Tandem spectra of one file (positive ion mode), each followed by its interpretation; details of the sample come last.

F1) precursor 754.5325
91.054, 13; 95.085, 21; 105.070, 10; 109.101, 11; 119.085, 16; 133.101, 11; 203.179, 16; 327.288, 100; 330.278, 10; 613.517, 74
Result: Assigned ions: 613.517 C40H69O4+, 327.288 C20H39O3+. [M+H]+ of PE 37:4, C42H76NO8P (rule-based lipid annotation). Observed at 3273 s.

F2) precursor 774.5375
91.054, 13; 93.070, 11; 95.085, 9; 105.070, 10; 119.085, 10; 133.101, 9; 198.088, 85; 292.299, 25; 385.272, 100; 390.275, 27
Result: C45H76NO7P, seen as [M+H]+: PE O-40:8. Sum composition; the individual chains are not resolved. Observed at 3248 s.

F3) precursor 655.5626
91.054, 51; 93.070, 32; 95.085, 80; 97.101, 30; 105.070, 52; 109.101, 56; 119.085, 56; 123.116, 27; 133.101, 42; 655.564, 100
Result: Fragments: 109.101 C8H13+, 95.085 C7H11+. Ion C43H75O4+, likely [M+H-H2O]+ of C43H76O5; structure open. Confidence 0.97. Observed at 3167 s.

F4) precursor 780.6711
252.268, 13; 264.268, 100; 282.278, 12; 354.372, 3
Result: Main product ions: 282.278 C18H36NO+, 264.268 C18H34N+, 252.268 C17H34N+. Ion C47H90NO7+, likely [M+H-H2O]+ of C47H91NO8; structure open. Class: Sphingolipids. Confidence 0.99. Observed at 3390 s.

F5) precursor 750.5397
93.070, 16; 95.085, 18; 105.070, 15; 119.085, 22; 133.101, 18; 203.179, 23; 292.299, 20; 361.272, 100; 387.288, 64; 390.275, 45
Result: Fragment formulas: 387.288 C25H39O3+, 361.272 C23H37O3+. Composition C43H77NO7P+; not identified further. Confidence 1.00. Observed at 3292 s.

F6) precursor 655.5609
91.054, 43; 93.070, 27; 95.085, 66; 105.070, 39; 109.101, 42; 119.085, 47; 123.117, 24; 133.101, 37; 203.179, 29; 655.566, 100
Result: Assigned ions: 119.085 C9H11+, 109.101 C8H13+, 95.085 C7H11+, 91.054 C7H7+. Ion C43H75O4+, likely [M+H-H2O]+ of C43H76O5; structure open. Class: Glycerolipids. Confidence 0.97. Observed at 3469 s.

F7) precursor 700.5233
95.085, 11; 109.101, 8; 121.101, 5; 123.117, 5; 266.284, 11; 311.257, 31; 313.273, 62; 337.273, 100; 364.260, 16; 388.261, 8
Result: Peaks explained: 337.273 C21H37O3+, 313.273 C19H37O3+, 311.257 C19H35O3+. Ion C39H75NO7P+, likely [M+H]+ of C39H74NO7P; structure open. Confidence 0.98. Observed at 3294 s.

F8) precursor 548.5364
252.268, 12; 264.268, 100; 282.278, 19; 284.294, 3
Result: Assigned ions: 282.278 C18H36NO+, 264.268 C18H34N+. ceramide; Cer 18:1;O2/18:0; C36H71NO3; [M+H-H2O]+. Observed at 3322 s.

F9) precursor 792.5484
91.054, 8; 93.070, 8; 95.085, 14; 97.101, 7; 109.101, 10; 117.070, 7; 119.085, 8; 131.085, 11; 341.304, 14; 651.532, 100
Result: Assigned ions: 341.304 C21H41O3+, 131.085 C10H11+, 95.085 C7H11+. PE 40:6, C45H78NO8P, [M+H]+; phosphatidylethanolamine by its class-specific fragments. Only the total of carbons and double bonds is known. Observed at 3347 s.

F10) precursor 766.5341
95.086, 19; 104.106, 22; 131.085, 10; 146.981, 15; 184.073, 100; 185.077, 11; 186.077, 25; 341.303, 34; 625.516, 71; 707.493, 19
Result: Fragments: 341.303 C21H41O3+, 184.073 C5H15NO4P+, 104.106 C5H14NO+. Composition C43H77NO8P+; not identified further. Class: Glycerophospholipids. Confidence 1.00. Observed at 3253 s.

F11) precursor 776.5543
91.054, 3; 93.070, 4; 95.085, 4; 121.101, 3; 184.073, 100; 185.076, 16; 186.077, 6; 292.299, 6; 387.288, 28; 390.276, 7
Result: Assigned ions: 390.276 C20H41NO4P+, 387.288 C25H39O3+, 292.299 C20H38N+, 184.073 C5H15NO4P+, 95.085 C7H11+, 93.070 C7H9+. Composition C45H79NO7P+; not identified further. Confidence 1.00. Observed at 3322 s.

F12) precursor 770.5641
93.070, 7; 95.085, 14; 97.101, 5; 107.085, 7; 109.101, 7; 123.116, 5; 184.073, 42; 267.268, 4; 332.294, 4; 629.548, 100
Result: Fragments: 629.548 C41H73O4+, 184.073 C5H15NO4P+, 109.101 C8H13+, 107.085 C8H11+, 95.085 C7H11+, 93.070 C7H9+. Composition C43H81NO8P+; not identified further. Confidence 1.00. Observed at 3426 s.

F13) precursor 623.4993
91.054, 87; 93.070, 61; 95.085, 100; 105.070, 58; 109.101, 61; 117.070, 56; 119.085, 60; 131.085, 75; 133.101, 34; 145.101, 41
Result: Main product ions: 131.085 C10H11+, 109.101 C8H13+, 95.085 C7H11+, 91.054 C7H7+. Ion C41H67O4+, likely [M+H-H2O]+ of C41H68O5; structure open. Confidence 0.96. Observed at 3102 s.

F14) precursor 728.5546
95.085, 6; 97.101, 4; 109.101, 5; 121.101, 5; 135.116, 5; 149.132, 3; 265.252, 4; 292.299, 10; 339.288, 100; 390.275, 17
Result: Peaks explained: 390.275 C20H41NO4P+, 339.288 C21H39O3+. Ion C41H79NO7P+, likely [M+H]+ of C41H78NO7P; structure open. Confidence 0.93. Observed at 3436 s.

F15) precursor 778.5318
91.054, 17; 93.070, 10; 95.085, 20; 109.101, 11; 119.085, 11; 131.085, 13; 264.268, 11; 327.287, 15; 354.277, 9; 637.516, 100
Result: Peaks explained: 327.287 C20H39O3+, 131.085 C10H11+, 95.085 C7H11+, 91.054 C7H7+. Fragments are those of a phosphatidylethanolamine. Mass fits PE 39:6, C44H76NO8P, as [M+H]+. Observed at 3231 s.

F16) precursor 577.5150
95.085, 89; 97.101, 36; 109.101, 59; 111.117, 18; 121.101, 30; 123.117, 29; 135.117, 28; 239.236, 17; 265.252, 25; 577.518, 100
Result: Fragments: 121.101 C9H13+, 109.101 C8H13+, 97.101 C7H13+, 95.085 C7H11+. Composition C37H69O4+; not identified further. Confidence 1.00. Observed at 3319 s.

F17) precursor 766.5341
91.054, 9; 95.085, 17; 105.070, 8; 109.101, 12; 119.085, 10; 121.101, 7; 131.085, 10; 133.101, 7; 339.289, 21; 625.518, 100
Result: Assigned ions: 339.289 C21H39O3+, 109.101 C8H13+, 95.085 C7H11+. Level 3: PE 38:5 | C43H76NO8P | [M+H]+. Only the total of carbons and double bonds is known. Observed at 3170 s.

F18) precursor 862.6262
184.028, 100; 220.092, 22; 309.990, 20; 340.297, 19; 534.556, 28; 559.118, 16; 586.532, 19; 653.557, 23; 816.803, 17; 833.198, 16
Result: Unknown. Observed at 3452 s.

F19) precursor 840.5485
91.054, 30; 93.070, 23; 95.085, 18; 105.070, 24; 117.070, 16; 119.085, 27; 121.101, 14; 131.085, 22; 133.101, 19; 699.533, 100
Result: Peaks explained: 119.085 C9H11+, 105.070 C8H9+, 91.054 C7H7+. Level 3: PE 44:10 | C49H78NO8P | [M+H]+. Observed at 3118 s.

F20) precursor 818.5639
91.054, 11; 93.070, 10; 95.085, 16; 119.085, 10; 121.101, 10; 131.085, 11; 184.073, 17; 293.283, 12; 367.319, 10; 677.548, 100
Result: Fragment formulas: 184.073 C5H15NO4P+, 95.085 C7H11+. Composition C47H81NO8P+; not identified further. Class: Glycerophospholipids. Confidence 1.00. Observed at 3340 s.

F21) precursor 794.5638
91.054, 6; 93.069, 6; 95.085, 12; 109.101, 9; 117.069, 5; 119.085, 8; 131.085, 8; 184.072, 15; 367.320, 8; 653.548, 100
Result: Composition C45H81NO8P+; not identified further. Class: Glycerophospholipids. Confidence 1.00. Observed at 3381 s.

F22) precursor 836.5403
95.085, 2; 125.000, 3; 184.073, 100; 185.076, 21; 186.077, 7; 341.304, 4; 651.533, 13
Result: Ion C46H79NO10P+, likely [M+H]+ of C46H78NO10P; structure open. Class: Glycerophospholipids. Confidence 0.99. Observed at 3164 s.

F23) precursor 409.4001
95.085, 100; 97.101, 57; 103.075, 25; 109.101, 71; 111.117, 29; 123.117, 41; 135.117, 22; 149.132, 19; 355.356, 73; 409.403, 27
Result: Main product ions: 355.356 C23H47O2+, 109.101 C8H13+, 97.101 C7H13+, 95.085 C7H11+. Ion C27H53O2+; neutral C27H52O2, RDBE 2; structure open. Observed at 3355 s.

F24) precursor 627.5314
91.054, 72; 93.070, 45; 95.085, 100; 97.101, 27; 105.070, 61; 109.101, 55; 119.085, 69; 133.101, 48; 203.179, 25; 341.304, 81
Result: Fragment formulas: 341.304 C21H41O3+, 95.085 C7H11+, 91.054 C7H7+. Ion C41H71O4+, likely [M+H-H2O]+ of C41H72O5; structure open. Confidence 0.95. Observed at 3361 s.

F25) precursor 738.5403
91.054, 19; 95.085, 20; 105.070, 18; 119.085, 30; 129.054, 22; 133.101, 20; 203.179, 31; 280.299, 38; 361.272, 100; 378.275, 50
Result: Fragment formulas: 378.275 C19H41NO4P+, 361.272 C23H37O3+, 280.299 C19H38N+. Composition C42H77NO7P+; not identified further. Confidence 1.00. Observed at 3378 s.

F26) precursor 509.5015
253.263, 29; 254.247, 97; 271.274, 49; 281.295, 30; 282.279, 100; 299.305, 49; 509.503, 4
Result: Fragment formulas: 299.305 C18H39N2O+, 282.279 C18H36NO+, 271.274 C16H35N2O+, 254.247 C16H32NO+. Ion C32H65N2O2+, likely [M+H]+ of C32H64N2O2; structure open. Class: Fatty Acyls. Confidence 0.91. Observed at 3208 s.
Structure candidates for C32H64N2O2 [M+H]+, most likely first: N-[2-(tetradecanoylamino)ethyl]hexadecanamide, CCCCCCCCCCCCCCCC(=O)NCCNC(=O)CCCCCCCCCCCCC 50% | other 50%

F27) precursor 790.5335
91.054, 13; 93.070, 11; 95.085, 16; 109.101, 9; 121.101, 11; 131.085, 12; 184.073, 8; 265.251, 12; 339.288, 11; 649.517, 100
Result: Fragments: 265.251 C18H33O+, 95.085 C7H11+, 91.054 C7H7+. Composition C45H77NO8P+; not identified further. Class: Glycerophospholipids. Confidence 1.00. Observed at 3137 s.

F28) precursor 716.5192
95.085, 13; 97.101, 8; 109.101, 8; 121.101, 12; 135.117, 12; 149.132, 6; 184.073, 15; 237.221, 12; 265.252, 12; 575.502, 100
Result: Main product ions: 575.502 C37H67O4+, 184.073 C5H15NO4P+. Composition C39H75NO8P+; not identified further. Confidence 1.00. Observed at 3147 s.

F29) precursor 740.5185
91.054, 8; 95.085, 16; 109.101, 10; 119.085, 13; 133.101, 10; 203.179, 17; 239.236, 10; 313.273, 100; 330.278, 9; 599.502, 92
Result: Main product ions: 599.502 C39H67O4+, 313.273 C19H37O3+. Fragments are those of a phosphatidylethanolamine. Mass fits PE 36:4, C41H74NO8P, as [M+H]+. Only the total of carbons and double bonds is known. Observed at 3160 s.

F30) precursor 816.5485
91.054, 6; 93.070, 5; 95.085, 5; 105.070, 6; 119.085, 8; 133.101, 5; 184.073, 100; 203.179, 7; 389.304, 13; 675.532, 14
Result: Composition C47H79NO8P+; not identified further. Confidence 1.00. Observed at 3169 s.

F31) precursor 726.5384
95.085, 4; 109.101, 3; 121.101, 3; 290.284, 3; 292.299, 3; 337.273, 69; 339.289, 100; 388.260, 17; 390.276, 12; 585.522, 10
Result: Peaks explained: 390.276 C20H41NO4P+, 388.260 C20H39NO4P+, 339.289 C21H39O3+, 337.273 C21H37O3+. Ion C41H77NO7P+, likely [M+H]+ of C41H76NO7P; structure open. Confidence 0.95. Observed at 3325 s.

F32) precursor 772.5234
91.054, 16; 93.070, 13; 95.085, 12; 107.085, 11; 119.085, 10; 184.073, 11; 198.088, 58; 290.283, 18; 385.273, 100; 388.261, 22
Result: Fragment formulas: 388.261 C20H39NO4P+, 385.273 C25H37O3+, 290.283 C20H36N+, 198.088 C6H17NO4P+, 93.070 C7H9+, 91.054 C7H7+. Ion C45H75NO7P+, likely [M+H]+ of C45H74NO7P; structure open. Confidence 0.95. Observed at 3088 s.

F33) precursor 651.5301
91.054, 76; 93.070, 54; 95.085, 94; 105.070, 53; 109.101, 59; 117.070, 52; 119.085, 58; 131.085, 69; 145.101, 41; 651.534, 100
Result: Assigned ions: 131.085 C10H11+, 119.085 C9H11+, 109.101 C8H13+, 95.085 C7H11+, 93.070 C7H9+, 91.054 C7H7+. Ion C43H71O4+, likely [M+H-H2O]+ of C43H72O5; structure open. Confidence 0.95. Observed at 3320 s.

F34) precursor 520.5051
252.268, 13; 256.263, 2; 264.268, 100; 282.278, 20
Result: Fragment formulas: 282.278 C18H36NO+, 264.268 C18H34N+. Cer 18:1;O2/16:0, C34H67NO3, [M+H-H2O]+; ceramide by its class-specific fragments. Double-bond positions are not determined. Observed at 3324 s.

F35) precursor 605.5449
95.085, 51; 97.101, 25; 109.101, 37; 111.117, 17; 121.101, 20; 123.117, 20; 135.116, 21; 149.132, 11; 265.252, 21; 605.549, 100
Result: Main product ions: 135.116 C10H15+, 109.101 C8H13+, 97.101 C7H13+, 95.085 C7H11+. Ion C39H73O4+, likely [M+H-H2O]+ of C39H74O5; structure open. Class: Glycerolipids. Confidence 0.95. Observed at 3399 s.

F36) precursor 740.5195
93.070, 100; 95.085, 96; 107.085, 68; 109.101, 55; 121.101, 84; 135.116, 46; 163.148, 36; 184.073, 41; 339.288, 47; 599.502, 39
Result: Fragment formulas: 339.288 C21H39O3+, 121.101 C9H13+, 109.101 C8H13+, 107.085 C8H11+, 95.085 C7H11+, 93.070 C7H9+. Composition C41H75NO8P+; not identified further. Class: Glycerophospholipids. Confidence 0.98. Observed at 3098 s.

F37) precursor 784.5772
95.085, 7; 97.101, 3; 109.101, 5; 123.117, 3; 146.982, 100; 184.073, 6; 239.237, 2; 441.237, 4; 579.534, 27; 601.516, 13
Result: Main product ions: 579.534 C37H71O4+, 146.982 C2H5NaO4P+. Tentative composition C42H84NNaO8P+. Class: Glycerophospholipids. Confidence 0.63. Observed at 3408 s.

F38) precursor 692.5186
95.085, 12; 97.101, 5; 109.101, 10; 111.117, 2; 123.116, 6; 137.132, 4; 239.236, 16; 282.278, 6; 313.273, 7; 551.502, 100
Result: Level 3: PE 32:0 | C37H74NO8P | [M+H]+. Observed at 3290 s.

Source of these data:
Organism: Mus musculus
Acquired on: LTQ Orbitrap Velos
Preparation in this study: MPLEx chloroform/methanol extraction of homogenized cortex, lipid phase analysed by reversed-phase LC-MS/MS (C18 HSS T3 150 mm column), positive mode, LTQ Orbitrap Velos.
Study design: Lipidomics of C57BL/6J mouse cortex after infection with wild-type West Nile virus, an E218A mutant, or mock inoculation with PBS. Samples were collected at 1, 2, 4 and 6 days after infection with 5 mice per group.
Time: 6 days
Treatment: wild-type West Nile virus
Material: brain cortex
Strain: C57BL/6J
Extract: MPLEx chloroform/methanol, lipid phase
Method: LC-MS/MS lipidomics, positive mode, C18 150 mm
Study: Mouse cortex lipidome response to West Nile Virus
